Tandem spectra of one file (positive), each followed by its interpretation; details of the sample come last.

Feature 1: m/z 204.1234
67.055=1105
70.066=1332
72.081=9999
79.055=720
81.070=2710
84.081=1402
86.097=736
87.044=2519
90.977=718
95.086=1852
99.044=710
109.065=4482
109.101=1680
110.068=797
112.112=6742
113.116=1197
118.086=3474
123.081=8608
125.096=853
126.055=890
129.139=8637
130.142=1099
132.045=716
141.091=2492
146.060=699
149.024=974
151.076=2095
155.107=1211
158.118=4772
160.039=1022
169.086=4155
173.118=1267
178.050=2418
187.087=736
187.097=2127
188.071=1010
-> Composition C9H18NO4+; not identified further. Class: Carboxylic acids and derivatives. RT 105 s.

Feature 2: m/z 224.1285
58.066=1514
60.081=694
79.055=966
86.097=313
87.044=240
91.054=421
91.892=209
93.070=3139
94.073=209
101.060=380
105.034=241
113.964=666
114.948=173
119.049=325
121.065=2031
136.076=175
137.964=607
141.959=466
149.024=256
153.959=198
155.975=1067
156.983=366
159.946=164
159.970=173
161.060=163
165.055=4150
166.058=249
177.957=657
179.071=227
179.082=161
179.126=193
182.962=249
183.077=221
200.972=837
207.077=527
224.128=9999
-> Fragments: 165.055 C9H9O3+, 93.070 C7H9+. Composition C12H18NO3+; not identified further. RT 101 s.

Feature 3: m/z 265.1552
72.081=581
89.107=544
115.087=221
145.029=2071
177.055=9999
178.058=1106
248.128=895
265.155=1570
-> Fragments: 177.055 C10H9O3+, 145.029 C9H5O2+. Feruloylputrescine, C14H20N2O3, [M+H]+, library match (level 2). SMILES COc1cc(C=CC(=O)NCCCCN)ccc1O. RT 111 s.

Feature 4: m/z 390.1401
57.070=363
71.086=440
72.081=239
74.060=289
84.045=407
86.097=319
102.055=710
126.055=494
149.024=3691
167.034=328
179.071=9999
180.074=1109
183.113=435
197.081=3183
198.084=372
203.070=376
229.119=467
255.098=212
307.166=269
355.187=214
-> Ion C16H24NO10+, likely [M+NH4]+ of C16H20O10; structure open. RT 94 s.

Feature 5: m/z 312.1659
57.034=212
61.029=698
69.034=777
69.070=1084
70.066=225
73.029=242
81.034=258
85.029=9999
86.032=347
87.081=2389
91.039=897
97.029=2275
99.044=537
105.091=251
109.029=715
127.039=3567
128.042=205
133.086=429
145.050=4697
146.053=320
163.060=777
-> Assigned ions: 145.050 C6H9O4+, 127.039 C6H7O3+, 85.029 C4H5O2+. Ion C12H26NO8+, likely [M+NH4]+ of C12H22O8; structure open. RT 100 s.

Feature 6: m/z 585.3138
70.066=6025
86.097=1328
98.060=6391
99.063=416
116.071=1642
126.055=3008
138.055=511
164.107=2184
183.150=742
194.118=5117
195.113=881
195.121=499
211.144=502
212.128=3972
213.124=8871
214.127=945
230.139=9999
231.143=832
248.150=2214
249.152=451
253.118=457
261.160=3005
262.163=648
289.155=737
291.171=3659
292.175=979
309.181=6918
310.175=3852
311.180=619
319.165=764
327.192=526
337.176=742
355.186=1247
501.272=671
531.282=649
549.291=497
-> Ion C27H45N4O10+, likely [M+H]+ of C27H44N4O10; structure open. RT 116 s.
Possible structures for C27H44N4O10 [M+H]+ (probability): CC(C)CC(NCC(=O)C(O)C(O)C(O)CO)C(=O)N1CCCC1C(=O)N1CCCC1C(=O)N1CCCC1C(=O)O (in silico) (12%); CCC(C)C(NCC(=O)C(O)C(O)C(O)CO)C(=O)N1CCCC1C(=O)N1CCCC1C(=O)N1CCCC1C(=O)O (in silico) (5%); not listed (83%)

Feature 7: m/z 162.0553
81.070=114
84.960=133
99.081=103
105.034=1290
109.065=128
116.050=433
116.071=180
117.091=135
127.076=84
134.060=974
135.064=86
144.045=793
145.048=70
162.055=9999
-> Ion C9H8NO2+, likely [M+H]+ of C9H7NO2; structure open. RT 111 s.

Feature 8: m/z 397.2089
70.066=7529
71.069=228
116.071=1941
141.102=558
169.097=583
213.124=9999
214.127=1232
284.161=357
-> Ion C18H29N4O6+, likely [M+H]+ of C18H28N4O6; structure open. Class: Polypeptides. RT 92 s.
Possible structures for C18H28N4O6 [M+H]+ (probability): CC(=O)NC(C)C(=O)NC(C)C(=O)N1CCCC1C(=O)N1CCCC1C(=O)O (in silico) (13%); not listed (87%)

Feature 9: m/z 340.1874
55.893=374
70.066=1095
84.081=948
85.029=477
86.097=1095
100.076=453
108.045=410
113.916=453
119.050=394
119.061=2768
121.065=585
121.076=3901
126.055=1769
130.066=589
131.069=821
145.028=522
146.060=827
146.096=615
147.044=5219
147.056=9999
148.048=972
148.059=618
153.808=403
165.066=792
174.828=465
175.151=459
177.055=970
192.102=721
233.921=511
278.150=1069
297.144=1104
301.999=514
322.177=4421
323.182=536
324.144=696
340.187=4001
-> Assigned ions: 322.177 C16H24N3O4+, 147.056 C8H7N2O+, 147.044 C9H7O2+, 126.055 C6H8NO2+, 121.076 C7H9N2+, 119.061 C7H7N2+. Tentative composition C16H26N3O5+. RT 104 s.

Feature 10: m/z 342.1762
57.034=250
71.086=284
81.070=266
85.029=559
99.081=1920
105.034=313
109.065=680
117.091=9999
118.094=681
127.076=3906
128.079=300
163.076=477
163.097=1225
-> Peaks explained: 163.097 C7H15O4+, 127.076 C7H11O2+, 117.091 C6H13O2+, 99.081 C6H11O+. Ion C13H28NO9+, likely [M+NH4]+ of C13H24O9; structure open. RT 113 s.

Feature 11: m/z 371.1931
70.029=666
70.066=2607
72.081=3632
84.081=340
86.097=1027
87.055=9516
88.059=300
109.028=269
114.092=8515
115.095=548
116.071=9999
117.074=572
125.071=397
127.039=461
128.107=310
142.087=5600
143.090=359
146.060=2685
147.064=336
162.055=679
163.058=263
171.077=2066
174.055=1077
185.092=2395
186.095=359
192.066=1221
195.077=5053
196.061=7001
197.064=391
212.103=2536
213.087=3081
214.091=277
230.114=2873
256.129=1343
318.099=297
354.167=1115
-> Ion C16H27N4O6+, likely [M+H]+ of C16H26N4O6; structure open. RT 115 s.

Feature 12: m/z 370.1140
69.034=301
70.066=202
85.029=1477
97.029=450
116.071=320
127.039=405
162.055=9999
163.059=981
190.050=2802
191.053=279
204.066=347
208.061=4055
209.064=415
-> Assigned ions: 208.061 C10H10NO4+, 162.055 C9H8NO2+. Ion C16H20NO9+, likely [M+H]+ of C16H19NO9; structure open. Class: Indoles and derivatives. RT 97 s.
Possible structures for C16H19NO9 [M+H]+ (probability): 7-hydroxy-2-oxindole-3-acetic acid beta-glucoside, O=C(O)CC1C(=O)Nc2c(OC3OC(CO)C(O)C(O)C3O)cccc21 (15%); not listed (85%)

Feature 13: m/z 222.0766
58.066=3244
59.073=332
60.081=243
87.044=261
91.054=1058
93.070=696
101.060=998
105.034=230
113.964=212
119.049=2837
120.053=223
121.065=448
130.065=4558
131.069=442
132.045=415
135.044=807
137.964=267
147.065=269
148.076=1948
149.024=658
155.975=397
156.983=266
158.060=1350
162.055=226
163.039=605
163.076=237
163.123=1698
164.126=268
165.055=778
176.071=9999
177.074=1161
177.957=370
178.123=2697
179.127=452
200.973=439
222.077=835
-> Ion C11H12NO4+, likely [M+H]+ of C11H11NO4; structure open. RT 105 s.

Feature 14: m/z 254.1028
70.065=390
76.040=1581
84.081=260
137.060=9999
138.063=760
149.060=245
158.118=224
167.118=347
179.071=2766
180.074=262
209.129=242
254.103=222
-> Peaks explained: 179.071 C10H11O3+, 137.060 C8H9O2+, 76.040 C2H6NO2+. Ion C12H16NO5+, likely [M+H]+ of C12H15NO5; structure open. Class: Carboxylic acids and derivatives. RT 118 s.
Possible structures for C12H15NO5 [M+H]+ (probability): 2-[3-(4-hydroxy-3-methoxyphenyl)propanoylamino]acetic acid, COc1cc(CCC(=O)NCC(=O)O)ccc1O (in silico) (15%); not listed (85%)

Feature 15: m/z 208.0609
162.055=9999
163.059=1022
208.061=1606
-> Ion C10H10NO4+, likely [M+H]+ of C10H9NO4; structure open. RT 107 s.

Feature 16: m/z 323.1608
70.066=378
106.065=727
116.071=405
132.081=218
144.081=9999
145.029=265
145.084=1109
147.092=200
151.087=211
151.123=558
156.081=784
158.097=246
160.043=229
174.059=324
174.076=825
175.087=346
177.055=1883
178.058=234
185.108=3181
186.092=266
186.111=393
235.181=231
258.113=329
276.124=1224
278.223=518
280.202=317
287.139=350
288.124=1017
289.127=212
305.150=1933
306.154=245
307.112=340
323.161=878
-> Ion C16H23N2O5+, likely [M+H]+ of C16H22N2O5; structure open. RT 92 s.
Possible structures for C16H22N2O5 [M+H]+ (probability): OCC1OC(O)C(NCCc2c[nH]c3ccccc23)C(O)C1O (in silico) (7%); NCCc1cn(C2OC(CO)C(O)C(O)C2O)c2ccccc12 (6%); OCC1OC(NCCc2c[nH]c3ccccc23)C(O)C(O)C1O (in silico) (3%); not listed (84%)

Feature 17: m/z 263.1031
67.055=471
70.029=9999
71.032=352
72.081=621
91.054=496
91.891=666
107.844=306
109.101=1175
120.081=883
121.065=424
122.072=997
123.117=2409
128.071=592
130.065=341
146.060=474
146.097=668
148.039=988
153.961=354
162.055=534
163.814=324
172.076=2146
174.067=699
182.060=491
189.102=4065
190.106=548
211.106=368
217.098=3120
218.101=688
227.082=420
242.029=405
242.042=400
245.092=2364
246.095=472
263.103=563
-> Assigned ions: 217.098 C12H13N2O2+, 189.102 C11H13N2O+, 70.029 C3H4NO+. Ion C13H15N2O4+, likely [M+H]+ of C13H14N2O4; structure open. Class: Carboxylic acids and derivatives. RT 102 s.
Possible structures for C13H14N2O4 [M+H]+ (probability): O=C(O)CC1NC(=O)C(Cc2ccccc2)NC1=O (23%); 2-(3-amino-2,5-dioxopyrrolidin-1-yl)-3-phenylpropanoic acid, NC1CC(=O)N(C(Cc2ccccc2)C(=O)O)C1=O (4%); 6-amino-3-benzyl-1,4-oxazocane-2,5,8-trione, NC1CC(=O)OC(=O)C(Cc2ccccc2)NC1=O (4%); 5-benzyl-1-methyl-3,6-dioxopiperazine-2-carboxylic acid, CN1C(=O)C(Cc2ccccc2)NC(=O)C1C(=O)O (4%); not listed (65%)

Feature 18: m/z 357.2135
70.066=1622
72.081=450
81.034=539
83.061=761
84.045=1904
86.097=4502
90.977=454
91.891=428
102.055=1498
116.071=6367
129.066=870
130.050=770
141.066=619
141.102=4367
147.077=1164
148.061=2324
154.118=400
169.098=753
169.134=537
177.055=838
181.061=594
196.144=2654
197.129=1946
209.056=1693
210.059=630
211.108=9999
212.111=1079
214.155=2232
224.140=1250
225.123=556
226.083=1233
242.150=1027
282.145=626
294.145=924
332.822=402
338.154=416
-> Ion C16H29N4O5+, likely [M+H]+ of C16H28N4O5; structure open. Class: Carboxylic acids and derivatives. RT 103 s.
Possible structures for C16H28N4O5 [M+H]+ (probability): Gln-Leu-Pro, CC(C)CC(NC(=O)C(N)CCC(N)=O)C(=O)N1CCCC1C(=O)O (8%); Gln-Ile-Pro, CCC(C)C(NC(=O)C(N)CCC(N)=O)C(=O)N1CCCC1C(=O)O (6%); not listed (86%)

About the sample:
Species: Mus musculus
MS platform: Q Exactive
Run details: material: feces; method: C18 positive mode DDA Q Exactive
Dataset: Maternal Infant Mouse Antibiotics
